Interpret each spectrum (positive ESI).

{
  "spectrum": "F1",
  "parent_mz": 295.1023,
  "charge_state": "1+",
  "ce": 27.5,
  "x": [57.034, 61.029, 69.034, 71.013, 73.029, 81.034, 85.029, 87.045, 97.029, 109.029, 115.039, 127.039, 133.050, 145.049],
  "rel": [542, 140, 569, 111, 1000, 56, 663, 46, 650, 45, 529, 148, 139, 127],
  "assignment": ["C3H5O+", "C2H5O2+", "C4H5O+", "C3H3O2+", "C3H5O2+", "C5H5O+", "C4H5O2+", "C4H7O2+", "C5H5O2+", "C6H5O2+", "C5H7O3+", "C6H7O3+", "C5H9O4+", "C6H9O4+"]
}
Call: Composition C11H19O9+; not identified further. (p = 1.00).
Structure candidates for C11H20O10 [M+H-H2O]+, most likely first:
  15% Vicianose, OC1COC(OCC2OC(O)C(O)C(O)C2O)C(O)C1O
  3% O=CC(O)C(O)C(O)COC1OC(CO)C(O)C(O)C1O
  82% not listed

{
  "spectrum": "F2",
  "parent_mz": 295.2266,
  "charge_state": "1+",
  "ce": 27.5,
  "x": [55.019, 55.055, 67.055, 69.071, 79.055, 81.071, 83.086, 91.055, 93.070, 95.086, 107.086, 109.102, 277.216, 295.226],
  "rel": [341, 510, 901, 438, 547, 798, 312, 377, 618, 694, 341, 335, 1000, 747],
  "assignment": ["C3H3O+", "C4H7+", "C5H7+", "C5H9+", "C6H7+", "C6H9+", "C6H11+", "C7H7+", "C7H9+", "C7H11+", "C8H11+", "C8H13+", "C18H29O2+", "C18H31O3+ precursor"]
}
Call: Composition C18H31O3+; not identified further. (p = 1.00).

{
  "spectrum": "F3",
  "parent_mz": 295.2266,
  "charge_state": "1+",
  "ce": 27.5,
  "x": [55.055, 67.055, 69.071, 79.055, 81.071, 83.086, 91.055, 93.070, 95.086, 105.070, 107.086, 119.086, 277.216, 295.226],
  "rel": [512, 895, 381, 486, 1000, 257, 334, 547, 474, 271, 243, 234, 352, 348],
  "assignment": ["C4H7+", "C5H7+", "C5H9+", "C6H7+", "C6H9+", "C6H11+", "C7H7+", "C7H9+", "C7H11+", "C8H9+", "C8H11+", "C9H11+", "C18H29O2+", "C18H31O3+ precursor"]
}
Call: Composition C18H31O3+; not identified further. (p = 1.00).

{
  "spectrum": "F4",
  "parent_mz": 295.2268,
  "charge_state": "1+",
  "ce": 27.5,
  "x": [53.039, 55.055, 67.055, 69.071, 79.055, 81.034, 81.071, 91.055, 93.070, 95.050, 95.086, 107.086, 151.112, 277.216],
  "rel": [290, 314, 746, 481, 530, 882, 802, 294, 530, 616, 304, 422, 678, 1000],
  "assignment": ["C4H5+", "C4H7+", "C5H7+", "C5H9+", "C6H7+", "C5H5O+", "C6H9+", "C7H7+", "C7H9+", "C6H7O+", "C7H11+", "C8H11+", "C10H15O+", "C18H29O2+"]
}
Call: Composition C18H31O3+; not identified further. (p = 1.00).

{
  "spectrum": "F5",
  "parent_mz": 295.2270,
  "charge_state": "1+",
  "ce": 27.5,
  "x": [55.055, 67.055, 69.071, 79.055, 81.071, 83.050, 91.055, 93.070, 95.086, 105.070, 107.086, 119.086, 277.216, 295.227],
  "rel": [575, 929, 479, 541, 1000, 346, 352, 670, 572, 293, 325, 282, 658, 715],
  "assignment": ["C4H7+", "C5H7+", "C5H9+", "C6H7+", "C6H9+", "C5H7O+", "C7H7+", "C7H9+", "C7H11+", "C8H9+", "C8H11+", "C9H11+", "C18H29O2+", "C18H31O3+ precursor"]
}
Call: Composition C18H31O3+; not identified further. (p = 1.00).

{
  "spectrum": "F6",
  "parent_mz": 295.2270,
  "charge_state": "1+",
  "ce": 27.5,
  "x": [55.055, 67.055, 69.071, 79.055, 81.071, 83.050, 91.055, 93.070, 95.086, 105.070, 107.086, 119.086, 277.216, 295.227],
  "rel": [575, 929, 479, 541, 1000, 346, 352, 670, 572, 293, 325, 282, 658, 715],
  "assignment": ["C4H7+", "C5H7+", "C5H9+", "C6H7+", "C6H9+", "C5H7O+", "C7H7+", "C7H9+", "C7H11+", "C8H9+", "C8H11+", "C9H11+", "C18H29O2+", "C18H31O3+ precursor"]
}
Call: Composition C18H31O3+; not identified further. (p = 1.00).

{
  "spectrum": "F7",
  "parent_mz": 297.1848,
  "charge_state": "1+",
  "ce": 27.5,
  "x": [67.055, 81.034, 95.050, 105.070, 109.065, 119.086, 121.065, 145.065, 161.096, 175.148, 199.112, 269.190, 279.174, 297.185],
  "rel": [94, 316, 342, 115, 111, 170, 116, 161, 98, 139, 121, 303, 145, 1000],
  "assignment": ["C5H7+", "C5H5O+", "C6H7O+", "C8H9+", "C7H9O+", "C9H11+", "C8H9O+", "C10H9O+", "C11H13O+", "C13H19+", "C14H15O+", "C19H25O+", "C20H23O+", "C20H25O2+ precursor"]
}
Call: Composition C20H25O2+; not identified further. (p = 1.00).

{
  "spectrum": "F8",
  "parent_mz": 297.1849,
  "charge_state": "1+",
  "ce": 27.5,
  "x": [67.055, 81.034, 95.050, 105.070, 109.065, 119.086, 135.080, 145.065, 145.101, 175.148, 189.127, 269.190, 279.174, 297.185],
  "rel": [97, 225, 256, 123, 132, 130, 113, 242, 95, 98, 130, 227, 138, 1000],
  "assignment": ["C5H7+", "C5H5O+", "C6H7O+", "C8H9+", "C7H9O+", "C9H11+", "C9H11O+", "C10H9O+", "C11H13+", "C13H19+", "C13H17O+", "C19H25O+", "C20H23O+", "C20H25O2+ precursor"]
}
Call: Composition C20H25O2+; not identified further. (p = 1.00).

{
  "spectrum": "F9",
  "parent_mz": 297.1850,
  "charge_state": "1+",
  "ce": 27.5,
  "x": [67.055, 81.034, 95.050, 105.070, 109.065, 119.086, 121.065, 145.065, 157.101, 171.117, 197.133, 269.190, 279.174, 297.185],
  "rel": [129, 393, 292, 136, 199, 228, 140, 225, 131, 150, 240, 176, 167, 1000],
  "assignment": ["C5H7+", "C5H5O+", "C6H7O+", "C8H9+", "C7H9O+", "C9H11+", "C8H9O+", "C10H9O+", "C12H13+", "C13H15+", "C15H17+", "C19H25O+", "C20H23O+", "C20H25O2+ precursor"]
}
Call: Composition C20H25O2+; not identified further. (p = 1.00).

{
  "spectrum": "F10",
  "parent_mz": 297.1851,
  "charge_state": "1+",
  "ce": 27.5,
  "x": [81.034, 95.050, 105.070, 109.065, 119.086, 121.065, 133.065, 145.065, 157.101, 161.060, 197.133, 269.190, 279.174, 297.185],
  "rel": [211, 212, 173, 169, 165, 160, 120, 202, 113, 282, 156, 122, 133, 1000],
  "assignment": ["C5H5O+", "C6H7O+", "C8H9+", "C7H9O+", "C9H11+", "C8H9O+", "C9H9O+", "C10H9O+", "C12H13+", "C10H9O2+", "C15H17+", "C19H25O+", "C20H23O+", "C20H25O2+ precursor"]
}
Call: Composition C20H25O2+; not identified further. (p = 1.00).

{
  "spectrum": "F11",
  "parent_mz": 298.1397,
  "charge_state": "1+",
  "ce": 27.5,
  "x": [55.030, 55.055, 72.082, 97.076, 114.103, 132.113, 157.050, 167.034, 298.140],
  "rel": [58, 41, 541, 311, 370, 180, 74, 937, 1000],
  "assignment": ["C2H3N2+", "C4H7+", "C4H10N+", "C5H9N2+", "C5H12N3+", "C5H14N3O+", "C7H9O4+", "C8H7O4+", "C13H20N3O5+ precursor"]
}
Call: Likely formula C13H19N3O5 ([M+H]+, ion C13H20N3O5+). Class: Benzene and substituted derivatives. (p = 1.00).

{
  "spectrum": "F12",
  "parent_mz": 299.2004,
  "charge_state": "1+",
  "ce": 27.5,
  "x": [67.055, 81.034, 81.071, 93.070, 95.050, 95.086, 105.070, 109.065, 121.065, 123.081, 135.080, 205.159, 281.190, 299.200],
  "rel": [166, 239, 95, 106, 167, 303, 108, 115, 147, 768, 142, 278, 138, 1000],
  "assignment": ["C5H7+", "C5H5O+", "C6H9+", "C7H9+", "C6H7O+", "C7H11+", "C8H9+", "C7H9O+", "C8H9O+", "C8H11O+", "C9H11O+", "C14H21O+", "C20H25O+", "C20H27O2+ precursor"]
}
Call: Composition C20H27O2+; not identified further. (p = 1.00).

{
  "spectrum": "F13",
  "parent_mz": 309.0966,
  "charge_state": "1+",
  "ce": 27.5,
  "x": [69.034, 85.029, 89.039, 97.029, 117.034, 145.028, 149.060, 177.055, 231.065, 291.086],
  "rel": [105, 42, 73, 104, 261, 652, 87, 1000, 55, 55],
  "assignment": ["C4H5O+", "C4H5O2+", "C7H5+", "C5H5O2+", "C8H5O+", "C9H5O2+", "C9H9O2+", "C10H9O3+", "C13H11O4+", ""]
}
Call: Composition C15H17O7+; not identified further. Class: Cinnamic acids and derivatives. (p = 0.99).

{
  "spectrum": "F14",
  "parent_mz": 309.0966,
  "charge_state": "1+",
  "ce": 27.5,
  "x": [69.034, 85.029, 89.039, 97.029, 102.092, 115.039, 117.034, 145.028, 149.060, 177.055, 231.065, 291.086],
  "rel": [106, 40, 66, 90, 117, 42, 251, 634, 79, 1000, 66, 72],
  "assignment": ["C4H5O+", "C4H5O2+", "C7H5+", "C5H5O2+", "", "C5H7O3+", "C8H5O+", "C9H5O2+", "C9H9O2+", "C10H9O3+", "C13H11O4+", "C15H15O6+"]
}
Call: Composition C15H17O7+; not identified further. Class: Cinnamic acids and derivatives. (p = 0.99).

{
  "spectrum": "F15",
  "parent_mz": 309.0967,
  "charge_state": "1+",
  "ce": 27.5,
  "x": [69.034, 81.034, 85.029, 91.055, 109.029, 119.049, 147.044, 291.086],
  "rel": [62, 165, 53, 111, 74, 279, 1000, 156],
  "assignment": ["C4H5O+", "C5H5O+", "C4H5O2+", "C7H7+", "C6H5O2+", "C8H7O+", "C9H7O2+", "C15H15O6+"]
}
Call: Composition C15H17O7+; not identified further. Class: Cinnamic acids and derivatives. (p = 1.00).

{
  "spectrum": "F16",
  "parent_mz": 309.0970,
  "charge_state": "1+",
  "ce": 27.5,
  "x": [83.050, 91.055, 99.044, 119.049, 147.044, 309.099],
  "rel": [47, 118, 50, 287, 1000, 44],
  "assignment": ["C5H7O+", "C7H7+", "C5H7O2+", "C8H7O+", "C9H7O2+", "C15H17O7+ precursor"]
}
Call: Composition C15H17O7+; not identified further. Class: Cinnamic acids and derivatives. (p = 1.00).

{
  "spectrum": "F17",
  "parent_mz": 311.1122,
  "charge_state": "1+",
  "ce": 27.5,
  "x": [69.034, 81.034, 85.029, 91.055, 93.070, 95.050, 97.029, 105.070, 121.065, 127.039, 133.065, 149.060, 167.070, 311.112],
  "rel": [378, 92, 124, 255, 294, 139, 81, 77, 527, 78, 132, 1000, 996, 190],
  "assignment": ["C4H5O+", "C5H5O+", "C4H5O2+", "C7H7+", "C7H9+", "C6H7O+", "C5H5O2+", "C8H9+", "C8H9O+", "C6H7O3+", "C9H9O+", "C9H9O2+", "C9H11O3+", "C15H19O7+ precursor"]
}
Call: Likely formula C15H18O7 ([M+H]+, ion C15H19O7+). (p = 0.77).

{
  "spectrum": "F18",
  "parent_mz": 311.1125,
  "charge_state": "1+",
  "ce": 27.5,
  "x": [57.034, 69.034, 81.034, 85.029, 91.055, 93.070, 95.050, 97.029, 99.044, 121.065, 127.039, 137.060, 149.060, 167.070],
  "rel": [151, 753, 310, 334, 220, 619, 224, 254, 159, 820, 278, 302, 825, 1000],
  "assignment": ["C3H5O+", "C4H5O+", "C5H5O+", "C4H5O2+", "C7H7+", "C7H9+", "C6H7O+", "C5H5O2+", "C5H7O2+", "C8H9O+", "C6H7O3+", "C8H9O2+", "C9H9O2+", "C9H11O3+"]
}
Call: Tentative composition C15H19O7+. (p = 0.89).

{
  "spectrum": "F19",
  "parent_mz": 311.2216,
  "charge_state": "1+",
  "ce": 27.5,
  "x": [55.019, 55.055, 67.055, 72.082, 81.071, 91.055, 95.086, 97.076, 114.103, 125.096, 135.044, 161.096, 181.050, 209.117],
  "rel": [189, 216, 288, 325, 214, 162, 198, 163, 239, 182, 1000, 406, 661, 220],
  "assignment": ["C3H3O+", "C4H7+", "C5H7+", "", "C6H9+", "C7H7+", "C7H11+", "", "", "C8H13O+", "C8H7O2+", "C11H13O+", "", "C12H17O3+"]
}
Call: Composition C18H31O4+; not identified further. (p = 1.00).

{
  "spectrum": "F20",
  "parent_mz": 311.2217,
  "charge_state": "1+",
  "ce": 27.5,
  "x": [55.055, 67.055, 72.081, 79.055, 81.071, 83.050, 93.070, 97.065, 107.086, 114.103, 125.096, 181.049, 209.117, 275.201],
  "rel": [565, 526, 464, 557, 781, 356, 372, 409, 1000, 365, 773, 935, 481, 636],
  "assignment": ["C4H7+", "C5H7+", "", "C6H7+", "C6H9+", "C5H7O+", "C7H9+", "C6H9O+", "C8H11+", "", "C8H13O+", "", "C12H17O3+", "C18H27O2+"]
}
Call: Composition C18H31O4+; not identified further. (p = 1.00).

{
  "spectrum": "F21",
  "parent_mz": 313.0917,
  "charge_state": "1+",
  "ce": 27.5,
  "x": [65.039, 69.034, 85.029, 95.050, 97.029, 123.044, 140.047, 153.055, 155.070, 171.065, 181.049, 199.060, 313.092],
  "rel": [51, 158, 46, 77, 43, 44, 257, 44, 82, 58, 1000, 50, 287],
  "assignment": ["C5H5+", "C4H5O+", "C4H5O2+", "C6H7O+", "C5H5O2+", "C7H7O2+", "C7H8O3+•", "C8H9O3+", "C8H11O3+", "C8H11O4+", "C9H9O4+", "C9H11O5+", "C14H17O8+ precursor"]
}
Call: Tentative composition C14H17O8+. (p = 0.76).

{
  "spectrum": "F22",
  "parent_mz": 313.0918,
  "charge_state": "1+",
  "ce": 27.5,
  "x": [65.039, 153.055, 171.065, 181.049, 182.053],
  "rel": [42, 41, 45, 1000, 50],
  "assignment": ["C5H5+", "C8H9O3+", "C8H11O4+", "C9H9O4+", ""]
}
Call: Tentative composition C14H17O8+. (p = 0.76).

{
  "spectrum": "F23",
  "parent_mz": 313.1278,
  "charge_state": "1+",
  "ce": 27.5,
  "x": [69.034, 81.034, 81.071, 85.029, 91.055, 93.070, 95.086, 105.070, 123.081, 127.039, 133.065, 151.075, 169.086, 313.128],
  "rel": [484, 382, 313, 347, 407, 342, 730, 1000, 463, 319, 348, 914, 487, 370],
  "assignment": ["C4H5O+", "C5H5O+", "C6H9+", "C4H5O2+", "C7H7+", "C7H9+", "C7H11+", "C8H9+", "C8H11O+", "C6H7O3+", "C9H9O+", "C9H11O2+", "C9H13O3+", "C15H21O7+ precursor"]
}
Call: Likely formula C15H20O7 ([M+H]+, ion C15H21O7+). (p = 0.75).

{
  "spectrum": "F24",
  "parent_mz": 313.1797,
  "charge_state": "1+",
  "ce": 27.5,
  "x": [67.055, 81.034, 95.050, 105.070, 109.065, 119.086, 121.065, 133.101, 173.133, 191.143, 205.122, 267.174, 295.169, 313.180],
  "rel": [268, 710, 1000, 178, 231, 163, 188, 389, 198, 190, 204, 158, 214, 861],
  "assignment": ["C5H7+", "C5H5O+", "C6H7O+", "C8H9+", "C7H9O+", "C9H11+", "C8H9O+", "C10H13+", "C13H17+", "C13H19O+", "C13H17O2+", "C19H23O+", "C20H23O2+", "C20H25O3+ precursor"]
}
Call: Composition C20H25O3+; not identified further. (p = 1.00).

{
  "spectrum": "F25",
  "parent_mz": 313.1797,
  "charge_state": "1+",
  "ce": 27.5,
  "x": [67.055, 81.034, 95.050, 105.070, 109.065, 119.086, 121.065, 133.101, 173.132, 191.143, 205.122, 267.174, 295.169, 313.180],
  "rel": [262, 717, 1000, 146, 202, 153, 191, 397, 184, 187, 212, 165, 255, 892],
  "assignment": ["C5H7+", "C5H5O+", "C6H7O+", "C8H9+", "C7H9O+", "C9H11+", "C8H9O+", "C10H13+", "C13H17+", "C13H19O+", "C13H17O2+", "C19H23O+", "C20H23O2+", "C20H25O3+ precursor"]
}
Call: Composition C20H25O3+; not identified further. (p = 1.00).

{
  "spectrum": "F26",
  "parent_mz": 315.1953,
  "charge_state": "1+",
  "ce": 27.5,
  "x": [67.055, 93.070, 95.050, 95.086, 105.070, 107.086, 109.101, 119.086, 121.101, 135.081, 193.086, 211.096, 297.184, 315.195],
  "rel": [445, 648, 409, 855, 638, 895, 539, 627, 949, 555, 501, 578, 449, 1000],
  "assignment": ["C5H7+", "C7H9+", "C6H7O+", "C7H11+", "C8H9+", "C8H11+", "C8H13+", "C9H11+", "C9H13+", "C9H11O+", "C11H13O3+", "", "C20H25O2+", "C20H27O3+ precursor"]
}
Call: Composition C20H27O3+; not identified further. (p = 1.00).

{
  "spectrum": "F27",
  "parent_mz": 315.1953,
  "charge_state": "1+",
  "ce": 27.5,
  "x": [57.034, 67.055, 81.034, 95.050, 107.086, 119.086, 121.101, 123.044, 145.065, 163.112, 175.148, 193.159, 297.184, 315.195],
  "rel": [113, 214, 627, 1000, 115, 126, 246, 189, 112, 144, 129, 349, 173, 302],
  "assignment": ["C3H5O+", "C5H7+", "C5H5O+", "C6H7O+", "C8H11+", "C9H11+", "C9H13+", "C7H7O2+", "C10H9O+", "C11H15O+", "C13H19+", "C13H21O+", "", "C20H27O3+ precursor"]
}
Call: Composition C20H27O3+; not identified further. (p = 1.00).

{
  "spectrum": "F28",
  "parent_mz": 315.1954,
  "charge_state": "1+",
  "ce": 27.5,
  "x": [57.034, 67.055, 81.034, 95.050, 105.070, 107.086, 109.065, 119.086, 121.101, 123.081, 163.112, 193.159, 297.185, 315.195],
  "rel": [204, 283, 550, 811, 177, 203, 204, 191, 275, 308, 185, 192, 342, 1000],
  "assignment": ["C3H5O+", "C5H7+", "C5H5O+", "C6H7O+", "C8H9+", "C8H11+", "C7H9O+", "C9H11+", "C9H13+", "C8H11O+", "C11H15O+", "C13H21O+", "C20H25O2+", "C20H27O3+ precursor"]
}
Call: Composition C20H27O3+; not identified further. (p = 1.00).

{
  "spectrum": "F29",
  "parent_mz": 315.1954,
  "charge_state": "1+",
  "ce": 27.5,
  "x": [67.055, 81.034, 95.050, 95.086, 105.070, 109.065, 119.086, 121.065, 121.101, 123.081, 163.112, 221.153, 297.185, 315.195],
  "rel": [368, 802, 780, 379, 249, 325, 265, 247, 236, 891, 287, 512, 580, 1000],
  "assignment": ["C5H7+", "C5H5O+", "C6H7O+", "C7H11+", "C8H9+", "C7H9O+", "C9H11+", "C8H9O+", "C9H13+", "C8H11O+", "C11H15O+", "C14H21O2+", "C20H25O2+", "C20H27O3+ precursor"]
}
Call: Composition C20H27O3+; not identified further. (p = 1.00).

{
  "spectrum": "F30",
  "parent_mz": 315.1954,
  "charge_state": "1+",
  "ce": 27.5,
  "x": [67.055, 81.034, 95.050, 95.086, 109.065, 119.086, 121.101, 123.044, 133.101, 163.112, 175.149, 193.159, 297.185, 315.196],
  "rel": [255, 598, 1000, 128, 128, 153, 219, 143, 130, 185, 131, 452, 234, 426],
  "assignment": ["C5H7+", "C5H5O+", "C6H7O+", "C7H11+", "C7H9O+", "C9H11+", "C9H13+", "C7H7O2+", "C10H13+", "C11H15O+", "C13H19+", "C13H21O+", "C20H25O2+", "C20H27O3+ precursor"]
}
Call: Composition C20H27O3+; not identified further. (p = 1.00).

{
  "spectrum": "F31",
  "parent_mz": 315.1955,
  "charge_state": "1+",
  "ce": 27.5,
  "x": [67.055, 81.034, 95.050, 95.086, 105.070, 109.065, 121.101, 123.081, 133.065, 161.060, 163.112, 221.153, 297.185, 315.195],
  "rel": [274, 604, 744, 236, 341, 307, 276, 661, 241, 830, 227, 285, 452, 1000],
  "assignment": ["C5H7+", "C5H5O+", "C6H7O+", "C7H11+", "C8H9+", "C7H9O+", "C9H13+", "C8H11O+", "C9H9O+", "C10H9O2+", "C11H15O+", "C14H21O2+", "C20H25O2+", "C20H27O3+ precursor"]
}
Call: Composition C20H27O3+; not identified further. (p = 1.00).

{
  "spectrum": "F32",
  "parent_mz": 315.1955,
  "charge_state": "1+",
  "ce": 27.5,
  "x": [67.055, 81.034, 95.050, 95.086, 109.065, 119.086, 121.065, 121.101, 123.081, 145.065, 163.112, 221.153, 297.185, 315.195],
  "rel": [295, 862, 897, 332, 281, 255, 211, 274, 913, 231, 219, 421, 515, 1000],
  "assignment": ["C5H7+", "C5H5O+", "C6H7O+", "C7H11+", "C7H9O+", "C9H11+", "C8H9O+", "C9H13+", "C8H11O+", "C10H9O+", "C11H15O+", "C14H21O2+", "C20H25O2+", "C20H27O3+ precursor"]
}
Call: Composition C20H27O3+; not identified further. (p = 1.00).

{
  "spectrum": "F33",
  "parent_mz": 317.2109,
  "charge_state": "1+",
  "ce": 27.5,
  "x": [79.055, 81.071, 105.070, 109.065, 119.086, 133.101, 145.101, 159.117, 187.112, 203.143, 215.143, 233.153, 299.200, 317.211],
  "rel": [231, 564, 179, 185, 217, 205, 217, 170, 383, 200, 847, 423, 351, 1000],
  "assignment": ["C6H7+", "C6H9+", "C8H9+", "C7H9O+", "C9H11+", "C10H13+", "C11H13+", "C12H15+", "C13H15O+", "C14H19O+", "C15H19O+", "C15H21O2+", "C20H27O2+", "C20H29O3+ precursor"]
}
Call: Composition C20H29O3+; not identified further. (p = 1.00).
Structure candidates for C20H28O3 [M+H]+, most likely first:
  12% hydroxyretinoate, CC(C=CC1=C(C)C(O)CCC1(C)C)=CC=CC(C)=CC(=O)O
  88% not listed

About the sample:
Source given for the study: Leonurus japonicus
Instrument: Q Exactive
Project: Reference metabolome of Leonurus japonicus, several tissues, redundant spectra removed
